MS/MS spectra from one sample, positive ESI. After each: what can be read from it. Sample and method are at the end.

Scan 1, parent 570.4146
121.060|32
138.088|27
145.097|8
159.113|11
164.066|5
171.112|5
173.131|6 <C13H17+>
185.128|5
187.145|7
199.145|8
201.162|9 <C15H21+>
213.162|29 <C16H21+>
214.165|6
227.175|11
241.193|12 <C18H25+>
248.165|6 <C15H22NO2+>
253.193|14
254.200|6
255.208|33 <C19H27+>
256.210|5
260.163|18 <C16H22NO2+>
262.178|100 <C16H24NO2+>
263.180|17
276.194|6 <C17H26NO2+>
288.193|5
302.211|5 <C19H28NO2+>
328.225|5 <C21H30NO2+>
330.241|5 <C21H32NO2+>
379.296|11 <C27H39O+>
516.381|55 <C35H50NO2+>
517.383|23
518.391|6
534.394|11 <C35H52NO3+>
535.395|5
552.403|13 <C35H54NO4+>
553.404|5
-> Ion C35H56NO5+, likely [M+H]+ of C35H55NO5; structure open. Likely class: Steroids and steroid derivatives. Elutes at 328 s.
Chance of each structure for C35H55NO5 [M+H]+: CC(CCCC(C)C1C(O)CC2C3C(O)CC4CC(O)CCC4(C)C3CCC21C)C(=O)NCCc1ccc(O)cc1 (in silico) (12%) | CC(CCCC(C)C1CCC2C3C(O)CC4CC(O)CCC4(C)C3CC(O)C12C)C(=O)NCCc1ccc(O)cc1 (in silico) (8%) | other (80%)

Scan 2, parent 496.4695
236.235|8 <C16H30N+>
238.251|13 <C16H32N+>
250.250|100
251.253|22
252.263|9
264.266|65 <C18H34N+>
265.269|13
268.262|12 <C17H34NO+>
282.279|9 <C18H36NO+>
-> Cer 31:1;O2, C31H61NO3, [M+H]+; ceramide by its class-specific fragments. Elutes at 522 s.

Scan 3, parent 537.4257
145.097|8 <C6H13N2O2+>
159.113|8 <C7H15N2O2+>
161.134|7
165.137|7 <C10H17N2+>
166.121|23 <C10H16NO+>
169.094|9
183.146|75
184.149|9
187.147|11 <C14H19+>
194.149|18
196.169|23 <C12H22NO+>
201.158|9 <C10H21N2O2+>
211.177|32
213.189|15
225.164|9 <C17H21+>
239.178|9 <C18H23+>
251.181|21 <C19H23+>
253.193|26
255.209|17 <C19H27+>
269.187|9 <C14H25N2O3+>
271.205|16 <C19H27O+>
377.275|12
395.289|15 <C22H39N2O4+>
448.359|55 <C31H46NO+>
449.358|13 <C28H49O4+>
465.383|100 <C31H49N2O+>
466.375|43
467.373|11 <C28H51O5+>
483.393|71 <C31H51N2O2+>
484.388|33
485.379|7
501.404|63 <C31H53N2O3+>
502.412|21
519.417|93 <C31H55N2O4+>
520.414|27
537.425|76 <C31H57N2O5+ precursor>
-> Ion C31H57N2O5+, likely [M+H]+ of C31H56N2O5; structure open. Likely class: Steroids and steroid derivatives. Elutes at 232 s.

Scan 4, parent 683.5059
146.977|28
184.068|10
460.450|6
478.455|6
500.441|100
501.443|36
502.439|5
624.432|54 <C33H64NNaO6P+>
625.434|20
626.443|5
683.509|18 <C36H73N2NaO6P+ precursor>
-> Ion C36H73N2NaO6P+, likely [M+Na]+ of C36H73N2O6P; structure open. Elutes at 460 s.

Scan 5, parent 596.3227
147.071|6
148.000|77 <C5H3NNaO3+>
185.128|5
241.116|5
251.176|5
253.191|10
255.212|6
271.207|9
377.238|5
377.290|6
395.294|6
417.273|11
418.278|8
435.290|8
453.293|9
469.294|7
471.219|5
471.308|100
472.310|37
473.308|12
522.270|5
524.271|15
524.342|6
525.293|5
540.265|7
542.289|58
543.292|20
544.292|5
560.298|26
561.300|11
576.286|5
578.315|23 <C29H49NNaO7S+>
579.307|6
593.378|5
594.280|15
594.406|6
-> Ion C29H51NNaO8S+, likely [M+Na]+ of C29H51NO8S; structure open. Likely class: Steroids and steroid derivatives. Elutes at 268 s.

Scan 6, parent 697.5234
146.977|23
474.463|5
492.477|4
514.457|100
515.461|36
516.464|6
638.449|65 <C34H66NNaO6P+>
639.455|25
640.457|6
697.522|22 <C37H75N2NaO6P+ precursor>
-> Lipid SM 32:1;O2 (C37H75N2O6P, [M+Na]+); chains and positions are not fixed. Elutes at 476 s.

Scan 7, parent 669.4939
146.979|20
184.070|45
464.440|5
486.427|100
487.428|28
488.421|5
610.417|43 <C32H62NNaO6P+>
611.424|16
612.422|6
669.491|12 <C35H71N2NaO6P+ precursor>
-> Ion C35H71N2NaO6P+, likely [M+Na]+ of C35H71N2O6P; structure open. Likely class: Sphingolipids. Elutes at 442 s.

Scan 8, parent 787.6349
184.070|7
405.310|100 <C27H42NaO+>
406.313|29
407.317|4
423.321|23
424.325|6
446.338|6
-> The ion is C54H84NaO2+. Likely class: Steroids and steroid derivatives. Elutes at 543 s.

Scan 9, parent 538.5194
135.000|5
200.949|5
250.244|5
252.262|15
253.273|6
264.266|100 <C18H34N+>
265.197|5
265.269|22
282.277|12 <C18H36NO+>
292.298|10 <C20H38N+>
311.287|5
499.381|5
-> [M+H]+ of Cer 18:1;O2/16:0, C34H67NO3 (rule-based lipid annotation). Elutes at 563 s.

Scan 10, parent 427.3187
105.066|30
109.099|18
121.098|20
131.083|25
133.093|19
143.084|23 <C11H11+>
145.095|27
147.116|23 <C11H15+>
157.098|18
159.103|39 <C8H15O3+>
169.102|31 <C13H13+>
171.114|34
173.130|34
183.114|23
185.130|24
187.148|22 <C14H19+>
197.131|21 <C15H17+>
199.148|30 <C15H19+>
201.165|22 <C15H21+>
211.146|56 <C16H19+>
212.152|19
213.162|40 <C16H21+>
223.148|25 <C17H19+>
225.159|28
239.176|19
253.157|21 <C18H21O+>
253.195|85
255.206|44
256.213|18
271.205|29 <C19H27O+>
377.283|23 <C27H37O+>
395.290|44 <C27H39O2+>
409.261|18
409.309|100 <C28H41O2+>
410.311|32
427.321|40 <C28H43O3+ precursor>
-> The ion is C28H43O3+. Likely class: Steroids and steroid derivatives. Elutes at 346 s.
Chance of each structure for C28H46O5 [M+H-2H2O]+: Methyl-3,7,12-trihydroxycholest-24-ene-26-oate, COC(=O)C(C)=CCCC(C)C1CCC2C3C(O)CC4CC(O)CCC4(C)C3CC(O)C12C (17%) | other (83%)

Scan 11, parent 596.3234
148.001|22 <C5H3NNaO3+>
253.191|8
453.292|5
471.307|100
472.311|26
473.312|5
524.278|5
542.292|7
560.276|4
560.308|4
593.474|7
594.278|6
-> Ion C29H51NNaO8S+, likely [M+Na]+ of C29H51NO8S; structure open. Likely class: Steroids and steroid derivatives. Elutes at 263 s.
Chance of each structure for C29H51NO8S [M+Na]+: CC(CCC(O)C(C)C1C(O)CC2C3C(O)CC4CC(O)CCC4(C)C3CCC21C)C(=O)NCCS(=O)(=O)O (in silico) (7%) | CC(CCC(O)C(C)C1CCC2C3C(O)CC4CC(O)CCC4(C)C3CC(O)C12C)C(=O)NCCS(=O)(=O)O (in silico) (4%) | CC(CCCC(C)C1CC(O)C2C3CC(O)C4(O)CC(O)CCC4(C)C3CCC12C)C(=O)NCCS(=O)(=O)O (4%) | other (85%)

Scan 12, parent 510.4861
250.250|7
252.265|11
264.266|100 <C18H34N+>
265.269|17
282.278|15 <C18H36NO+>
-> Head-group and chain ions give ceramide: Cer 18:1;O2/14:0, C32H63NO3, [M+H]+. Double-bond positions are not determined. Elutes at 532 s.

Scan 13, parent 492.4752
236.232|5
252.268|12 <C17H34N+>
264.265|100
265.270|16
282.275|10
-> Level 3: Cer 18:1;O2/14:0 | C32H63NO3 | [M+H-H2O]+. Elutes at 535 s.

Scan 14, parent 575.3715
126.017|11 <C5H4NO3+>
145.097|11 <C6H13N2O2+>
159.113|8 <C7H15N2O2+>
199.145|5 <C10H19N2O2+>
213.161|6 <C11H21N2O2+>
227.175|5 <C12H23N2O2+>
241.193|7 <C18H25+>
250.109|11
253.194|13
255.207|8 <C14H27N2O2+>
269.188|4
281.224|5
379.297|32
380.301|9
502.293|4
504.313|100 <C29H46NO4S+>
505.316|35
506.319|8
522.323|17 <C29H48NO5S+>
523.327|6
-> Ion C29H55N2O7S+, likely [M+NH4]+ of C29H51NO7S; structure open. Likely class: Steroids and steroid derivatives. Elutes at 287 s.
Chance of each structure for C29H51NO7S [M+NH4]+: CC(CCCC(C)C1CCC2C3C(O)CC4CC(O)CCC4(C)C3CC(O)C12C)C(=O)NCCS(=O)(=O)O (47%) | other (53%)

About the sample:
Source given for the study: animalia
Mass spectrometer: maXis
Preparation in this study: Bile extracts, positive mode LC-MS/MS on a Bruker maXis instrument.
Method: positive mode LC-MS/MS, maXis
Material: bile
Data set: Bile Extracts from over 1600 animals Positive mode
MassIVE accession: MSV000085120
